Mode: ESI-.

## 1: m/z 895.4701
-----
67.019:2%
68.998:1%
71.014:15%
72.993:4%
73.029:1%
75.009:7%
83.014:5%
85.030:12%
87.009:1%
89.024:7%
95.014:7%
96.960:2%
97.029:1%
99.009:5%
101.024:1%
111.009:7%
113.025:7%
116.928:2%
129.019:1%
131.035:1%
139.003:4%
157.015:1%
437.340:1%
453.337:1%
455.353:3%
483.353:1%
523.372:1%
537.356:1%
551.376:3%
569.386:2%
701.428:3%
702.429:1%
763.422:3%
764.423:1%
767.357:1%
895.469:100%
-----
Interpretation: C46H71O17-; most likely C46H72O17 as [M-H]-. No structure assigned. Confidence 0.97. Collision energy 27.5.
Peak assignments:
  m/z 67.019 C4H3O-
  m/z 68.998 C3HO2-
  m/z 71.014 C3H3O2-
  m/z 72.993 C2HO3-
  m/z 73.029 C3H5O2-
  m/z 75.009 C2H3O3-
  m/z 83.014 C4H3O2-
  m/z 85.030 C4H5O2-
  m/z 87.009 C3H3O3-
  m/z 89.024 C3H5O3-
  m/z 95.014 C5H3O2-
  m/z 97.029 C5H5O2-
  m/z 99.009 C4H3O3-
  m/z 101.024 C4H5O3-
  m/z 111.009 C5H3O3-
  m/z 113.025 C5H5O3-
  m/z 129.019 C5H5O4-
  m/z 131.035 C5H7O4-
  m/z 157.015 C6H5O5-
  m/z 455.353 C30H47O3-
  m/z 551.376 C35H51O5-
  m/z 569.386 C35H53O6-
  m/z 701.428 C40H61O10-
  m/z 895.469 C46H71O17- (precursor)
Chance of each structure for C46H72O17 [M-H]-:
  0.08 Momordin Ie, CC1(C)CCC2(C(=O)O)CCC3(C)C(=CCC4C5(C)CCC(OC6OC(C(=O)O)C(O)C(OC7OCC(O)C(O)C7O)C6OC6OCC(O)C(O)C6O)C(C)(C)C5CCC43C)C2C1
  0.03 CC1(C)CCC2(C(=O)O)CCC3(C)C(=CCC4C5(C)CCC(OC6OC(C(=O)O)C(O)C(OC7OCC(O)C(O)C7OC7OCC(O)C(O)C7O)C6O)C(C)(C)C5CCC43C)C2C1 (in silico)
  0.89 none of these

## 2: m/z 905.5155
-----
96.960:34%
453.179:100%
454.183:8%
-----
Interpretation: Unknown. Collision energy 27.5.

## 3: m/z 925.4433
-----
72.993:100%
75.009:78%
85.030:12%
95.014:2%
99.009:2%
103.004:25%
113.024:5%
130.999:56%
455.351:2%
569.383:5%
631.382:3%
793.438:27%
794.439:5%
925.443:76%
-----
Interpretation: Composition C46H69O19-; not identified further. Class: Prenol lipids. Confidence 1.00. Collision energy 27.5.
Peak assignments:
  m/z 72.993 C2HO3-
  m/z 75.009 C2H3O3-
  m/z 85.030 C4H5O2-
  m/z 103.004 C3H3O4-
  m/z 113.024 C5H5O3-
  m/z 130.999 C4H3O5-
  m/z 793.438 C42H65O14-
  m/z 925.443 C46H69O19- (precursor)

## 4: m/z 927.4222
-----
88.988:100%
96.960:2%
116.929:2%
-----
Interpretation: No annotation. Collision energy 27.5.

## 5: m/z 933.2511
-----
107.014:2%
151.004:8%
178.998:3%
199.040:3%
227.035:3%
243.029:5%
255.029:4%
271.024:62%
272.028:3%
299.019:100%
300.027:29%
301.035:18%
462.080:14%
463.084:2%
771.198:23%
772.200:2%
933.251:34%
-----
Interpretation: C39H49O26-; most likely C39H50O26 as [M-H]-. No structure assigned. Class: Flavonoids. Confidence 0.98. Collision energy 27.5.
Peak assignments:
  m/z 243.029 C13H7O5-
  m/z 462.080 C21H18O12-•
  m/z 771.198 C33H39O21-
  m/z 933.251 C39H49O26- (precursor)

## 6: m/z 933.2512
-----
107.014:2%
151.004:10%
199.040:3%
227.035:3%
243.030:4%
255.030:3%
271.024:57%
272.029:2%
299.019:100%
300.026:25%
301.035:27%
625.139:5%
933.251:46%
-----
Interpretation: C39H49O26-; most likely C39H50O26 as [M-H]-. No structure assigned. Class: Flavonoids. Confidence 0.98. Collision energy 27.5.

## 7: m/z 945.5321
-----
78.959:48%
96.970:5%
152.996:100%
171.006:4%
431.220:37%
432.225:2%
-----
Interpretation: Unknown. Collision energy 27.5.

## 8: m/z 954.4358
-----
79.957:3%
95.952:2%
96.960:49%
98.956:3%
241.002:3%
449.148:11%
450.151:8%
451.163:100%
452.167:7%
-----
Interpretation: Not annotated. Collision energy 27.5.

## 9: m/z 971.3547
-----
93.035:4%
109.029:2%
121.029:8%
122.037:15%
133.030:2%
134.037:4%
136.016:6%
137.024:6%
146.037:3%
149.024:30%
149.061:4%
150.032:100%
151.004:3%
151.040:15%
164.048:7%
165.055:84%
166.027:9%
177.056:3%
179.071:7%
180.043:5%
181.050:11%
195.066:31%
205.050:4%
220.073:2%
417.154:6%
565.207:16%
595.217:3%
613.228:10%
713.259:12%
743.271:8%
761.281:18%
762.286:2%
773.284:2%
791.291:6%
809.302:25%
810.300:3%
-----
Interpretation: C48H59O21-; most likely C48H60O21 as [M-H]-. No structure assigned. Class: Lignan glycosides. Confidence 0.98. Collision energy 27.5.
Peak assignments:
  m/z 93.035 C6H5O-
  m/z 121.029 C7H5O2-
  m/z 122.037 C7H6O2-•
  m/z 137.024 C7H5O3-
  m/z 149.024 C8H5O3-
  m/z 149.061 C9H9O2-
  m/z 150.032 C8H6O3-•
  m/z 151.040 C8H7O3-
  m/z 165.055 C9H9O3-
  m/z 179.071 C10H11O3-
  m/z 181.050 C9H9O4-
  m/z 195.066 C10H11O4-
  m/z 743.271 C41H43O13-
  m/z 761.281 C41H45O14-
  m/z 791.291 C42H47O15-
  m/z 809.302 C42H49O16-

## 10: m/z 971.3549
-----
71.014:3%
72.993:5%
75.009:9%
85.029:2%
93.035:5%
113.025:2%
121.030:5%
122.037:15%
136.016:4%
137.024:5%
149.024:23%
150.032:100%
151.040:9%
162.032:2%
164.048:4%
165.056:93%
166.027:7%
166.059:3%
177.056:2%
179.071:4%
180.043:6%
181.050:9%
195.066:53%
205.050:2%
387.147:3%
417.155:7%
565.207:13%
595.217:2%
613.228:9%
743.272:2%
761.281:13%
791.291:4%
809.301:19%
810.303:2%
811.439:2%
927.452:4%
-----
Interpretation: C48H59O21-; most likely C48H60O21 as [M-H]-. No structure assigned. Class: Lignan glycosides. Confidence 0.98. Collision energy 27.5.
Peak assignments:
  m/z 72.993 C2HO3-
  m/z 75.009 C2H3O3-
  m/z 93.035 C6H5O-
  m/z 121.030 C7H5O2-
  m/z 122.037 C7H6O2-•
  m/z 137.024 C7H5O3-
  m/z 149.024 C8H5O3-
  m/z 150.032 C8H6O3-•
  m/z 151.040 C8H7O3-
  m/z 165.056 C9H9O3-
  m/z 179.071 C10H11O3-
  m/z 181.050 C9H9O4-
  m/z 195.066 C10H11O4-
  m/z 417.155 C22H25O8-
  m/z 565.207 C31H33O10-
  m/z 761.281 C41H45O14-

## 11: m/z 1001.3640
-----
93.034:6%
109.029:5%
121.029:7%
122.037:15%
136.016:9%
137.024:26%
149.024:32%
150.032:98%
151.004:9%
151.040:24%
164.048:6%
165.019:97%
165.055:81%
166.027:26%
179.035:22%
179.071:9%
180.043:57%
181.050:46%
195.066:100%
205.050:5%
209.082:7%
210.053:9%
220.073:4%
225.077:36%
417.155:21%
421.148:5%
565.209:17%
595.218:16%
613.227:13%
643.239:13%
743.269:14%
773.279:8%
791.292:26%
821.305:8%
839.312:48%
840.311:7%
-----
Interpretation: C49H61O22-; most likely C49H62O22 as [M-H]-. No structure assigned. Class: Lignan glycosides. Confidence 0.98. Collision energy 27.5.
Peak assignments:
  m/z 93.034 C6H5O-
  m/z 109.029 C6H5O2-
  m/z 121.029 C7H5O2-
  m/z 122.037 C7H6O2-•
  m/z 137.024 C7H5O3-
  m/z 149.024 C8H5O3-
  m/z 150.032 C8H6O3-•
  m/z 151.040 C8H7O3-
  m/z 165.019 C8H5O4-
  m/z 165.055 C9H9O3-
  m/z 166.027 C8H6O4-•
  m/z 179.035 C9H7O4-
  m/z 179.071 C10H11O3-
  m/z 180.043 C9H8O4-•
  m/z 181.050 C9H9O4-
  m/z 195.066 C10H11O4-
  m/z 205.050 C11H9O4-
  m/z 209.082 C11H13O4-
  m/z 225.077 C11H13O5-
  m/z 565.209 C31H33O10-
  m/z 595.218 C32H35O11-
  m/z 643.239 C33H39O13-
  m/z 791.292 C42H47O15-
  m/z 821.305 C43H49O16-

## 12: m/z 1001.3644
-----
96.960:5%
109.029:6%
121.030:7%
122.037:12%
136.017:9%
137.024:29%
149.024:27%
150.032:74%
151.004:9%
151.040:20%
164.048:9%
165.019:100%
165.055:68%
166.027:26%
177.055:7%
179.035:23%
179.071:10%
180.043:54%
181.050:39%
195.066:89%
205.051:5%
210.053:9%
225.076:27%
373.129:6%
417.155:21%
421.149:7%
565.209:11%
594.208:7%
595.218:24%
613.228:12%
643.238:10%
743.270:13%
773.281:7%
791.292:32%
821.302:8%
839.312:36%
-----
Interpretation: C49H61O22-; most likely C49H62O22 as [M-H]-. No structure assigned. Class: Lignan glycosides. Confidence 0.98. Collision energy 27.5.
Peak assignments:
  m/z 109.029 C6H5O2-
  m/z 121.030 C7H5O2-
  m/z 122.037 C7H6O2-•
  m/z 137.024 C7H5O3-
  m/z 149.024 C8H5O3-
  m/z 150.032 C8H6O3-•
  m/z 151.040 C8H7O3-
  m/z 165.019 C8H5O4-
  m/z 165.055 C9H9O3-
  m/z 166.027 C8H6O4-•
  m/z 177.055 C10H9O3-
  m/z 179.035 C9H7O4-
  m/z 180.043 C9H8O4-•
  m/z 181.050 C9H9O4-
  m/z 195.066 C10H11O4-
  m/z 205.051 C11H9O4-
  m/z 225.076 C11H13O5-
  m/z 373.129 C20H21O7-
  m/z 565.209 C31H33O10-
  m/z 595.218 C32H35O11-
  m/z 613.228 C32H37O12-
  m/z 743.270 C41H43O13-
  m/z 773.281 C42H45O14-
  m/z 791.292 C42H47O15-
  m/z 821.302 C43H49O16-

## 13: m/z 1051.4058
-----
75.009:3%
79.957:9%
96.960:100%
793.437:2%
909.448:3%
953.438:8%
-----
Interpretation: Unassigned. Collision energy 27.5.

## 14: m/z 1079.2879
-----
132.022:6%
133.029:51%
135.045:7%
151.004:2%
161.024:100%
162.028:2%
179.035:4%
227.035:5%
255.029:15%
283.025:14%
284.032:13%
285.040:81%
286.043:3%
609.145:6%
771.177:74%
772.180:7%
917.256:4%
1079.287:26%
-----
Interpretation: C48H55O28-; most likely C48H56O28 as [M-H]-. No structure assigned. Class: Flavonoids. Confidence 0.97. Collision energy 27.5.
Peak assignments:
  m/z 133.029 C8H5O2-
  m/z 135.045 C8H7O2-
  m/z 161.024 C9H5O3-
  m/z 227.035 C13H7O4-
  m/z 285.040 C15H9O6-
  m/z 771.177 C36H35O19-
  m/z 917.256 C46H45O20-
  m/z 1079.287 C48H55O28- (precursor)

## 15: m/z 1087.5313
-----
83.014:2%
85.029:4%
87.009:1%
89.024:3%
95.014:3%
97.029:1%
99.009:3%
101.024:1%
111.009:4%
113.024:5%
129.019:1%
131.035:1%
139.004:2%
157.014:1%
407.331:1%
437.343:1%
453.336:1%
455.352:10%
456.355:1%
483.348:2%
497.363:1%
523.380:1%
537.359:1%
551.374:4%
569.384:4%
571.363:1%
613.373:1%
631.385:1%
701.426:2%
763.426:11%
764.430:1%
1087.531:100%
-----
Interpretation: Araloside C, CC1(C)CCC2(C(=O)OC3OC(CO)C(O)C(O)C3O)CCC3(C)C(=CCC4C5(C)CCC(OC6OC(C(=O)O)C(OC7OCC(O)C(OC8OC(CO)C(O)C(O)C8O)C7O)C(O)C6O)C(C)(C)C5CCC43C)C2C1 or a close isomer (C53H84O23, [M-H]-). Class: Prenol lipids. Confidence 0.94. Collision energy 27.5.
Peak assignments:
  m/z 83.014 C4H3O2-
  m/z 85.029 C4H5O2-
  m/z 87.009 C3H3O3-
  m/z 89.024 C3H5O3-
  m/z 95.014 C5H3O2-
  m/z 97.029 C5H5O2-
  m/z 99.009 C4H3O3-
  m/z 101.024 C4H5O3-
  m/z 111.009 C5H3O3-
  m/z 113.024 C5H5O3-
  m/z 129.019 C5H5O4-
  m/z 131.035 C5H7O4-
  m/z 157.014 C6H5O5-
  m/z 437.343 C30H45O2-
  m/z 455.352 C30H47O3-
  m/z 483.348 C31H47O4-
  m/z 497.363 C32H49O4-
  m/z 631.385 C36H55O9-
  m/z 701.426 C40H61O10-
  m/z 763.426 C41H63O13-
  m/z 1087.531 C53H83O23- (precursor)

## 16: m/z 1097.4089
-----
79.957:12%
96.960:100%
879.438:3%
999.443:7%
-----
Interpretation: No confident match or formula. Collision energy 27.5.

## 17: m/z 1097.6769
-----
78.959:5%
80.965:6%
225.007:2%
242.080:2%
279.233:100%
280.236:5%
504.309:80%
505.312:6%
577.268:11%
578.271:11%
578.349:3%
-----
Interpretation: No annotation. Collision energy 27.5.

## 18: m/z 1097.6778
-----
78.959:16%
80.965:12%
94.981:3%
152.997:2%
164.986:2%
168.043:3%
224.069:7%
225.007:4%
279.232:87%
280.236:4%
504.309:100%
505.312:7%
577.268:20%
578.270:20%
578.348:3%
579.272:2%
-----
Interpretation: No annotation. Collision energy 27.5.

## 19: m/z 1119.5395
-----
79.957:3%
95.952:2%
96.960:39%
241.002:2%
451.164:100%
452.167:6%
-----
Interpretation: No annotation. Collision energy 27.5.

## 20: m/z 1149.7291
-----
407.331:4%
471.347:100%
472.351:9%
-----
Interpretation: Not annotated. Collision energy 27.5.

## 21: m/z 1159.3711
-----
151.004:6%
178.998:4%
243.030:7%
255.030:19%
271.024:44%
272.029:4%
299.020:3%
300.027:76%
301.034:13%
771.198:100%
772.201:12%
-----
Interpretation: No confident match or formula. Collision energy 27.5.

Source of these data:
Species named by the depositors: Bassia scoparia
Instrument: Q Exactive
Data set: Reference metabolome of Bassia scoparia, several tissues, redundant spectra removed
